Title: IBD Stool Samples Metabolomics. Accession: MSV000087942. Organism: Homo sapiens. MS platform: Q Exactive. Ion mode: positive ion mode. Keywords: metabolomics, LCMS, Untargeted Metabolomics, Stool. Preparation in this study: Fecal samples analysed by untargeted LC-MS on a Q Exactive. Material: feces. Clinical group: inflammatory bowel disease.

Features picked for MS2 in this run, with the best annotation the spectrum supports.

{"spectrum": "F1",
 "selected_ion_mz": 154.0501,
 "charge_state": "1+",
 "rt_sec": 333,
 "data": [[67.0546, 3, "C5H7+ (loss of C2HNO3)"], [71.0494, 2, "C4H7O+ (loss of C3HNO2)"], [72.9374, 3], [95.0492, 33, "C6H7O+ (loss of CHNO2)"], [95.0856, 2], [97.0649, 6], [108.0445, 8, "C6H6NO+ (loss of CH2O2)"], [109.1015, 2], [113.9639, 9], [114.0552, 2], [125.0601, 2], [126.0554, 2, "C6H8NO2+ (loss of CO)"], [127.0758, 8], [130.0171, 2], [131.9746, 2], [136.0397, 32, "C7H6NO2+ (loss of H2O)"], [137.0429, 2], [154.0501, 100, "C7H8NO3+ precursor"]]}
Call: Likely formula C7H7NO3 ([M+H]+, ion C7H8NO3+).
Ranked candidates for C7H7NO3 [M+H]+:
- 0.17 5-Aminosalicylic acid, Nc1ccc(O)c(C(=O)O)c1
- 0.11 Iso-maleimycin, O=C1NC(=O)C2=C1CC(O)C2
- 0.09 2-Amino-5-hydroxybenzoic acid, Nc1ccc(O)cc1C(=O)O
- 0.63 other

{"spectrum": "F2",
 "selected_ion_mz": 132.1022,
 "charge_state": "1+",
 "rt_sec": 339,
 "data": [[69.0702, 3], [72.0811, 6, "C4H10N+ (loss of C2H4O2)"], [86.0965, 100, "C5H12N+ (loss of CH2O2)"], [87.0999, 7], [88.0044, 32], [88.0216, 4], [88.0758, 2], [89.0021, 12], [97.0097, 17], [98.0073, 7], [115.1232, 3], [115.9643, 11], [117.9598, 5], [121.9663, 2], [132.1023, 7, "C6H14NO2+ precursor"]]}
Call: Likely formula C6H13NO2 ([M+H]+, ion C6H14NO2+). Likely class: Carboxylic acids and derivatives.
Ranked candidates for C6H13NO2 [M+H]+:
- 0.13 Leucine, CC(C)CC(N)C(=O)O
- 0.06 Isoleucine, CCC(C)C(N)C(=O)O
- 0.04 Norleucine, CCCCC(N)C(=O)O
- 0.77 other

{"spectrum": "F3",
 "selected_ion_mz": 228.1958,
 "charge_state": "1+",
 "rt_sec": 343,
 "data": [[55.0547, 22, "C4H7+"], [67.0546, 29, "C5H7+"], [69.0702, 25, "C5H9+"], [81.0701, 36, "C6H9+"], [83.0857, 38, "C6H11+"], [91.8902, 15], [95.0856, 100, "C7H11+"], [97.1012, 23, "C7H13+"], [100.1121, 43, "C6H14N+"], [109.1014, 59, "C8H13+"], [119.0858, 13, "C9H11+"], [119.9754, 18], [133.1013, 23, "C10H13+ (loss of C3H13NO2)"], [149.1328, 15, "C11H17+ (loss of C2H9NO2)"], [163.9653, 31], [175.1482, 52, "C13H19+ (loss of 2 H2O + NH3)"], [193.1590, 24, "C13H21O+ (loss of H2O + NH3)"], [212.1650, 14, "C12H22NO2+ (loss of CH4)"]]}
Call: The ion is C13H26NO2+.

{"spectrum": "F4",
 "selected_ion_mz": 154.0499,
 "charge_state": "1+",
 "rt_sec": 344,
 "data": [[67.0546, 4, "C5H7+ (loss of C2HNO3)"], [71.0494, 3, "C4H7O+ (loss of C3HNO2)"], [72.9374, 4], [90.9477, 2], [95.0492, 23, "C6H7O+ (loss of CHNO2)"], [95.0855, 2], [97.0648, 5], [102.0220, 2], [108.0445, 9, "C6H6NO+ (loss of CH2O2)"], [109.1015, 2], [111.0806, 2], [113.9638, 8], [127.0755, 5], [130.0172, 2], [131.9746, 3], [136.0397, 35, "C7H6NO2+ (loss of H2O)"], [137.0431, 3], [154.0501, 100, "C7H8NO3+ precursor"]]}
Call: Likely formula C7H7NO3 ([M+H]+, ion C7H8NO3+).
Ranked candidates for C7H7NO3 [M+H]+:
- 0.17 5-Aminosalicylic acid, Nc1ccc(O)c(C(=O)O)c1
- 0.11 Iso-maleimycin, O=C1NC(=O)C2=C1CC(O)C2
- 0.09 2-Amino-5-hydroxybenzoic acid, Nc1ccc(O)cc1C(=O)O
- 0.63 other

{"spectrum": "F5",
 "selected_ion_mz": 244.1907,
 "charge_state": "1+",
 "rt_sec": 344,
 "data": [[69.0702, 6, "C5H9+"], [81.0701, 14, "C6H9+"], [83.0856, 15, "C6H11+"], [91.8894, 11], [95.0856, 14, "C7H11+"], [97.1012, 11, "C7H13+"], [107.0858, 7, "C8H11+"], [111.0806, 7, "C7H11O+"], [121.1015, 7, "C9H13+"], [135.1168, 7, "C10H15+"], [163.1482, 28, "C12H19+ (loss of CH7NO3)"], [169.0865, 6], [180.1750, 42, "C12H22N+ (loss of CH2O2 + H2O)"], [181.1591, 9, "C12H21O+ (loss of CH5NO2)"], [181.1781, 8], [208.1702, 12, "C13H22NO+ (loss of 2 H2O)"], [226.1802, 100, "C13H24NO2+ (loss of H2O)"], [227.1841, 19]]}
Call: Likely formula C13H25NO3 ([M+H]+, ion C13H26NO3+). Likely class: Fatty Acyls.
Ranked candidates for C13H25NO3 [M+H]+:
- 0.21 13-amino-13-oxotridecanoic acid, NC(=O)CCCCCCCCCCCC(=O)O (in silico)
- 0.79 other

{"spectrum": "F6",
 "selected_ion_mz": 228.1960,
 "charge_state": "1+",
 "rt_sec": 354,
 "data": [[55.0547, 25, "C4H7+"], [67.0546, 27, "C5H7+"], [69.0702, 21, "C5H9+"], [81.0700, 39, "C6H9+"], [83.0857, 53, "C6H11+"], [93.0700, 17, "C7H9+"], [95.0856, 100, "C7H11+"], [97.1014, 40, "C7H13+"], [100.1121, 38, "C6H14N+"], [109.1013, 73, "C8H13+"], [119.0858, 30, "C9H11+"], [119.9754, 21], [121.1014, 17, "C9H13+"], [133.1016, 21, "C10H13+ (loss of C3H13NO2)"], [147.1171, 17, "C11H15+ (loss of C2H11NO2)"], [163.9651, 35], [175.1485, 78, "C13H19+ (loss of 2 H2O + NH3)"], [193.1594, 25, "C13H21O+ (loss of H2O + NH3)"]]}
Call: The ion is C13H26NO2+. Likely class: Fatty Acyls.

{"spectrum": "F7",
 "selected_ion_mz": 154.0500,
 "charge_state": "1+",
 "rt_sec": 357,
 "data": [[67.0546, 2, "C5H7+ (loss of C2HNO3)"], [71.0495, 2, "C4H7O+ (loss of C3HNO2)"], [72.9375, 4], [80.0496, 2, "C5H6N+ (loss of C2H2O3)"], [95.0492, 15, "C6H7O+ (loss of CHNO2)"], [95.0856, 4], [97.0649, 5], [108.0445, 10, "C6H6NO+ (loss of CH2O2)"], [109.1014, 2], [110.0601, 2, "C6H8NO+ (loss of CO2)"], [113.9639, 9], [126.0552, 3, "C6H8NO2+ (loss of CO)"], [127.0756, 4], [130.0172, 3], [131.9746, 3], [136.0397, 39, "C7H6NO2+ (loss of H2O)"], [137.0431, 3], [154.0501, 100, "C7H8NO3+ precursor"]]}
Call: Likely formula C7H7NO3 ([M+H]+, ion C7H8NO3+).
Ranked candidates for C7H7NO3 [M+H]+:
- 0.17 5-Aminosalicylic acid, Nc1ccc(O)c(C(=O)O)c1
- 0.11 Iso-maleimycin, O=C1NC(=O)C2=C1CC(O)C2
- 0.09 2-Amino-5-hydroxybenzoic acid, Nc1ccc(O)cc1C(=O)O
- 0.63 other

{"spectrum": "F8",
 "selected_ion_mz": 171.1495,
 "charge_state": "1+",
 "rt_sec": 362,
 "data": [[71.0495, 3], [72.0448, 20, "C3H6NO+ (loss of C6H13N)"], [72.0812, 7, "C4H10N+ (loss of C5H9NO)"], [83.0857, 10, "C6H11+ (loss of C3H8N2O)"], [86.0966, 5, "C5H12N+ (loss of C4H7NO)"], [89.0711, 31, "C3H9N2O+ (loss of C6H10)"], [90.0745, 3], [90.9036, 3], [95.0855, 3], [100.1122, 100, "C6H14N+ (loss of C3H5NO)"], [101.1157, 5], [109.1016, 5, "C8H13+ (loss of CH6N2O)"], [111.0442, 3], [111.0808, 5, "C7H11O+ (loss of C2H8N2)"], [126.0914, 4], [130.0615, 4], [149.9409, 3], [171.1495, 43, "C9H19N2O+ precursor"]]}
Call: Likely formula C9H18N2O ([M+H]+, ion C9H19N2O+).
Ranked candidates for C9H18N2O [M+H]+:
- 0.04 3-amino-N-cyclohexylpropanamide, NCCC(=O)NC1CCCCC1
- 0.04 1-Cyclohexyl-3-ethylurea, CCNC(=O)NC1CCCCC1
- 0.03 2-amino-N-cyclohexylpropanamide, CC(N)C(=O)NC1CCCCC1
- 0.89 other

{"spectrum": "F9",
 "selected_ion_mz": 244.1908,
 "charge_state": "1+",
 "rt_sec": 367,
 "data": [[69.0702, 6, "C5H9+"], [81.0700, 15, "C6H9+"], [83.0857, 12, "C6H11+"], [95.0856, 12, "C7H11+"], [97.0651, 8, "C6H9O+"], [107.0859, 7, "C8H11+"], [107.9669, 23], [109.0651, 6, "C7H9O+"], [121.1014, 10, "C9H13+"], [162.9069, 7], [163.1484, 21, "C12H19+ (loss of CH7NO3)"], [167.1070, 7, "C10H15O2+ (loss of C3H11NO)"], [180.1752, 31, "C12H22N+ (loss of CH2O2 + H2O)"], [181.1589, 8, "C12H21O+ (loss of CH5NO2)"], [198.1857, 9, "C12H24NO+ (loss of CH2O2)"], [208.1697, 8, "C13H22NO+ (loss of 2 H2O)"], [226.1803, 100, "C13H24NO2+ (loss of H2O)"], [227.1835, 13]]}
Call: Likely formula C13H25NO3 ([M+H]+, ion C13H26NO3+). Likely class: Fatty Acyls.
Ranked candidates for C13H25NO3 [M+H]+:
- 0.13 13-amino-13-oxotridecanoic acid, NC(=O)CCCCCCCCCCCC(=O)O (in silico)
- 0.05 N-Undecanoylglycine, CCCCCCCCCCC(=O)NCC(=O)O
- 0.82 other

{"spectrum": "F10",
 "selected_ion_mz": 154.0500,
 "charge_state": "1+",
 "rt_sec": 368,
 "data": [[72.9375, 4], [80.0497, 2, "C5H6N+ (loss of C2H2O3)"], [90.9477, 2], [91.8889, 2], [95.0493, 11, "C6H7O+ (loss of CHNO2)"], [95.0605, 2], [95.0856, 2], [97.0649, 2], [108.0445, 10, "C6H6NO+ (loss of CH2O2)"], [111.0808, 2], [113.9639, 11], [127.0758, 2], [130.0174, 3], [131.9746, 3], [136.0397, 33, "C7H6NO2+ (loss of H2O)"], [137.0432, 2], [149.9618, 2], [154.0502, 100, "C7H8NO3+ precursor"]]}
Call: Likely formula C7H7NO3 ([M+H]+, ion C7H8NO3+).
Ranked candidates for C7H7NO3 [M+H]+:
- 0.17 5-Aminosalicylic acid, Nc1ccc(O)c(C(=O)O)c1
- 0.11 Iso-maleimycin, O=C1NC(=O)C2=C1CC(O)C2
- 0.09 2-Amino-5-hydroxybenzoic acid, Nc1ccc(O)cc1C(=O)O
- 0.63 other

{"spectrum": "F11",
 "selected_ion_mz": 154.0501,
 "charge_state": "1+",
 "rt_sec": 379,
 "data": [[67.0546, 2, "C5H7+ (loss of C2HNO3)"], [72.9375, 3], [80.0497, 2, "C5H6N+ (loss of C2H2O3)"], [90.9477, 2], [95.0493, 6, "C6H7O+ (loss of CHNO2)"], [95.0857, 3], [97.0649, 3], [101.0115, 1], [108.0446, 9, "C6H6NO+ (loss of CH2O2)"], [109.1015, 2], [110.0715, 1], [113.1076, 1], [113.9639, 9], [114.0551, 1], [136.0398, 30, "C7H6NO2+ (loss of H2O)"], [136.0761, 2], [137.0434, 3], [154.0501, 100, "C7H8NO3+ precursor"]]}
Call: Likely formula C7H7NO3 ([M+H]+, ion C7H8NO3+).
Ranked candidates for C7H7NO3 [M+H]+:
- 0.25 5-Aminosalicylic acid, Nc1ccc(O)c(C(=O)O)c1
- 0.04 Iso-maleimycin, O=C1NC(=O)C2=C1CC(O)C2
- 0.71 other

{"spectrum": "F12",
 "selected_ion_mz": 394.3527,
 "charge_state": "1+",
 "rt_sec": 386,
 "data": [[57.0704, 7, "C4H9+"], [69.0702, 7, "C5H9+"], [82.0415, 5], [85.1011, 6, "C6H13+"], [89.0597, 100], [90.9767, 7], [91.8876, 6], [91.8903, 17], [107.0705, 7, "C4H11O3+"], [121.0766, 6], [133.0863, 43], [150.0271, 8], [177.1121, 8], [195.1232, 84, "C8H19O5+"], [210.1482, 6], [243.9767, 6], [377.3281, 6, "C21H45O5+ (loss of NH3)"], [394.3477, 14]]}
Call: Likely formula C21H44O5 ([M+NH4]+, ion C21H48NO5+). Likely class: Organooxygen compounds.
Ranked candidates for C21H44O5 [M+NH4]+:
- 0.13 2-[2-[2-(2-tridecoxyethoxy)ethoxy]ethoxy]ethanol, CCCCCCCCCCCCCOCCOCCOCCOCCO
- 0.06 2-[2-[2-(2-tridecan-7-yloxyethoxy)ethoxy]ethoxy]ethanol, CCCCCCC(CCCCCC)OCCOCCOCCOCCO
- 0.04 CCCCCCCCCCCC(C)OCCOCCOCCOCCO (in silico)
- 0.77 other

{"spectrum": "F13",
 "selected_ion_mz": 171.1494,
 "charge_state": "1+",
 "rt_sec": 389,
 "data": [[60.0449, 4], [69.0702, 3], [72.0448, 18, "C3H6NO+ (loss of C6H13N)"], [72.0811, 12, "C4H10N+ (loss of C5H9NO)"], [83.0856, 5, "C6H11+ (loss of C3H8N2O)"], [86.0965, 8, "C5H12N+ (loss of C4H7NO)"], [89.0710, 27, "C3H9N2O+ (loss of C6H10)"], [91.8892, 6], [95.0857, 6, "C7H11+ (loss of C2H8N2O)"], [100.1122, 100, "C6H14N+ (loss of C3H5NO)"], [101.1156, 7], [109.1013, 3], [111.0805, 3], [128.1436, 8, "C8H18N+ (loss of HNCO)"], [130.0614, 4], [131.0820, 3], [149.9409, 5], [171.1493, 35, "C9H19N2O+ precursor"]]}
Call: Likely formula C9H18N2O ([M+H]+, ion C9H19N2O+).
Ranked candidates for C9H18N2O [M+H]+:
- 0.04 3-amino-N-cyclohexylpropanamide, NCCC(=O)NC1CCCCC1
- 0.04 1-Cyclohexyl-3-ethylurea, CCNC(=O)NC1CCCCC1
- 0.03 2-amino-N-cyclohexylpropanamide, CC(N)C(=O)NC1CCCCC1
- 0.89 other

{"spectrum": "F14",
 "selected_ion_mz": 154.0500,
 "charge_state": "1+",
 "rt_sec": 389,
 "data": [[72.9374, 3], [89.0021, 3], [95.0492, 6, "C6H7O+ (loss of CHNO2)"], [95.0605, 2], [95.0856, 3], [97.0649, 4], [101.0117, 2], [108.0445, 11, "C6H6NO+ (loss of CH2O2)"], [109.1014, 4], [110.0714, 6], [112.0871, 3], [113.1074, 2], [113.9640, 10], [126.0553, 2, "C6H8NO2+ (loss of CO)"], [136.0397, 37, "C7H6NO2+ (loss of H2O)"], [137.0430, 2], [149.9616, 2], [154.0501, 100, "C7H8NO3+ precursor"]]}
Call: Likely formula C7H7NO3 ([M+H]+, ion C7H8NO3+).
Ranked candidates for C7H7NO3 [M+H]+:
- 0.25 5-Aminosalicylic acid, Nc1ccc(O)c(C(=O)O)c1
- 0.04 Iso-maleimycin, O=C1NC(=O)C2=C1CC(O)C2
- 0.71 other

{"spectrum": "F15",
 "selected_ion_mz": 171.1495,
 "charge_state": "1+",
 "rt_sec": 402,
 "data": [[55.0549, 3], [58.0658, 2], [59.0610, 3], [60.0449, 4], [72.0447, 12, "C3H6NO+ (loss of C6H13N)"], [72.0812, 8, "C4H10N+ (loss of C5H9NO)"], [83.0859, 3], [86.0967, 6, "C5H12N+ (loss of C4H7NO)"], [89.0710, 21, "C3H9N2O+ (loss of C6H10)"], [95.0858, 4, "C7H11+ (loss of C2H8N2O)"], [100.1122, 100, "C6H14N+ (loss of C3H5NO)"], [101.1158, 4], [111.0921, 3], [113.1077, 3], [128.1440, 7, "C8H18N+ (loss of HNCO)"], [130.0618, 5], [149.9404, 3], [171.1495, 26, "C9H19N2O+ precursor"]]}
Call: Likely formula C9H18N2O ([M+H]+, ion C9H19N2O+).
Ranked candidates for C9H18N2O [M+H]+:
- 0.04 3-amino-N-cyclohexylpropanamide, NCCC(=O)NC1CCCCC1
- 0.04 1-Cyclohexyl-3-ethylurea, CCNC(=O)NC1CCCCC1
- 0.03 2-amino-N-cyclohexylpropanamide, CC(N)C(=O)NC1CCCCC1
- 0.89 other

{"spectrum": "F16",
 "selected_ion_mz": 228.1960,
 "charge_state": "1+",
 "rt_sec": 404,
 "data": [[67.0546, 22, "C5H7+"], [69.0702, 18, "C5H9+"], [81.0701, 36, "C6H9+"], [83.0857, 41, "C6H11+"], [90.9767, 49], [91.9800, 16], [95.0856, 100, "C7H11+"], [97.1012, 19, "C7H13+"], [100.1122, 22, "C6H14N+"], [109.1014, 57, "C8H13+"], [116.9518, 21], [119.0857, 16, "C9H11+"], [119.9755, 25], [133.1015, 24, "C10H13+ (loss of C3H13NO2)"], [147.1171, 19, "C11H15+ (loss of C2H11NO2)"], [163.9651, 50], [175.1485, 52, "C13H19+ (loss of 2 H2O + NH3)"], [193.1591, 21, "C13H21O+ (loss of H2O + NH3)"]]}
Call: The ion is C13H26NO2+.

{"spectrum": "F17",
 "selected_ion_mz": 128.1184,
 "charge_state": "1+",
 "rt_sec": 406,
 "data": [[58.0656, 7, "C3H8N+ (loss of C3H6N2)"], [59.0609, 22, "C2H7N2+ (loss of C4H7N)"], [60.0448, 16], [68.0499, 3], [70.0655, 49, "C4H8N+ (loss of C2H6N2)"], [72.0811, 4, "C4H10N+ (loss of C2H4N2)"], [82.0653, 8, "C5H8N+ (loss of CH6N2)"], [83.0606, 8, "C4H7N2+ (loss of C2H7N)"], [83.0856, 3], [84.0446, 3], [84.0810, 8, "C5H10N+ (loss of CH4N2)"], [85.0762, 33, "C4H9N2+ (loss of C2H5N)"], [86.0602, 5], [87.0918, 6, "C4H11N2+ (loss of C2H3N)"], [88.0759, 4], [111.0919, 100, "C6H11N2+ (loss of NH3)"], [112.0952, 7], [128.1185, 13, "C6H14N3+ precursor"]]}
Call: The ion is C6H14N3+.
Ranked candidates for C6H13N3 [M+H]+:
- 0.10 2-(2-methyl-4,5-dihydroimidazol-1-yl)ethanamine, CC1=NCCN1CCN
- 0.90 other

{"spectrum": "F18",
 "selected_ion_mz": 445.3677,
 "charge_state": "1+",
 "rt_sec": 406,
 "data": [[55.0548, 5, "C4H7+"], [57.0704, 8, "C4H9+"], [69.0702, 25, "C5H9+"], [71.0859, 6, "C5H11+"], [81.0701, 6, "C6H9+"], [83.0857, 16, "C6H11+"], [95.0857, 7, "C7H11+"], [97.1013, 7, "C7H13+"], [111.1171, 4, "C8H15+"], [149.0965, 8, "C10H13O+"], [163.1120, 8, "C11H15O+"], [165.0913, 100, "C10H13O2+"], [166.0947, 9], [177.0915, 6, "C11H13O2+"], [191.1071, 8, "C12H15O2+"], [203.1075, 10, "C13H15O2+"], [205.1227, 14, "C13H17O2+"], [427.3570, 6, "C29H47O2+ (loss of H2O)"]]}
Call: The ion is C29H49O3+. Likely class: Prenol lipids.

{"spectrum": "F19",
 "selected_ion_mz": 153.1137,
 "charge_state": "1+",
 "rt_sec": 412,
 "data": [[59.0609, 8, "C2H7N2+ (loss of C5H6N2)"], [70.0655, 28, "C4H8N+ (loss of C3H5N3)"], [71.0607, 12, "C3H7N2+ (loss of C4H6N2)"], [72.0811, 13, "C4H10N+ (loss of C3H3N3)"], [83.0605, 7, "C4H7N2+ (loss of C3H6N2)"], [85.0761, 12, "C4H9N2+ (loss of C3H4N2)"], [95.0605, 19, "C5H7N2+ (loss of C2H6N2)"], [108.0446, 18], [109.0762, 13, "C6H9N2+ (loss of CH4N2)"], [110.0602, 9], [110.0715, 29, "C5H8N3+ (loss of C2H5N)"], [111.0793, 25], [111.0919, 37, "C6H11N2+ (loss of CH2N2)"], [112.0871, 100, "C5H10N3+ (loss of C2H3N)"], [114.1028, 9, "C5H12N3+ (loss of C2HN)"], [136.0397, 58], [136.0874, 29, "C7H10N3+ (loss of NH3)"], [153.1137, 78, "C7H13N4+ precursor"]]}
Call: The ion is C7H13N4+.

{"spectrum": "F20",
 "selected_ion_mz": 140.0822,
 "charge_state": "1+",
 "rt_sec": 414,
 "data": [[58.0293, 8, "C2H4NO+ (loss of C4H6N2)"], [59.0608, 10, "C2H7N2+ (loss of C4H3NO)"], [70.0655, 10, "C4H8N+ (loss of C2H2N2O)"], [74.0967, 44], [81.0449, 8, "C4H5N2+ (loss of C2H5NO)"], [82.0654, 7, "C5H8N+ (loss of CH2N2O)"], [83.0604, 6, "C4H7N2+ (loss of C2H3NO)"], [95.0605, 8, "C5H7N2+ (loss of CH3NO)"], [97.0761, 9, "C5H9N2+ (loss of HNCO)"], [98.0714, 100, "C4H8N3+ (loss of C2H2O)"], [98.0965, 13], [99.0554, 20, "C4H7N2O+ (loss of C2H3N)"], [99.0918, 13], [100.0507, 7, "C3H6N3O+ (loss of C3H4)"], [113.9640, 11], [116.9721, 25], [122.0715, 48, "C6H8N3+ (loss of H2O)"], [140.0823, 40, "C6H10N3O+ precursor"]]}
Call: Likely formula C6H9N3O ([M+H]+, ion C6H10N3O+).
